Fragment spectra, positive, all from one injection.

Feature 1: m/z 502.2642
[85.0289, 63] (C4H5O2+), [95.0859, 27] (C7H11+), [97.0288, 29] (C5H5O2+), [105.0185, 32] (C3H5O4+), [107.0858, 26] (C8H11+), [109.0286, 26] (C6H5O2+), [119.0857, 22] (C9H11+), [127.0391, 59] (C6H7O3+), [145.0495, 19] (C6H9O4+), [145.1011, 64] (C11H13+), [159.1167, 60] (C12H15+), [173.1325, 22] (C13H17+), [201.1636, 100] (C15H21+), [219.1741, 46] (C15H23O+)
Result: Likely formula C24H36O10 ([M+NH4]+, ion C24H40NO10+). Likely class: Prenol lipids. Elutes at 236 s.

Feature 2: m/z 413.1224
[91.0546, 9] (C7H7+), [119.0492, 24] (C8H7O+), [129.0335, 5] (C9H5O+), [131.0491, 12] (C9H7O+), [147.0439, 49] (C9H7O2+), [151.0754, 3], [161.0595, 15] (C10H9O2+), [165.0546, 4] (C9H9O3+), [175.0388, 46] (C10H7O3+), [179.0700, 12] (C10H11O3+), [189.0544, 26] (C11H9O3+), [193.0494, 21] (C10H9O4+), [207.0650, 100] (C11H11O4+), [363.0854, 4]
Result: Composition C22H21O8+; not identified further. Elutes at 236 s.

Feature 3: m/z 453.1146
[107.0858, 11] (C8H11+), [119.0858, 10] (C9H11+), [121.1012, 7] (C9H13+), [133.1014, 7] (C10H13+), [145.1013, 11] (C11H13+), [159.1168, 10] (C12H15+), [175.1481, 10], [187.1481, 18] (C14H19+), [197.0207, 23] (C10H6NaO3+), [201.1636, 9], [205.1586, 50], [229.0469, 79] (C11H10NaO4+), [247.0574, 100] (C11H12NaO5+), [409.1255, 20] (C21H22NaO7+ loss of CO2)
Result: Likely formula C22H22O9 ([M+Na]+, ion C22H22NaO9+). Elutes at 236 s.

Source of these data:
Organism or sample type: Stachytarpheta cayennensis
MS platform: Q Exactive
Method: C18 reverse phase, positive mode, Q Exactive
Extract: methanol-water (4:1)
Material: plant
Latitude and longitude as deposited: 21.62 N, 158.01 W
Dataset: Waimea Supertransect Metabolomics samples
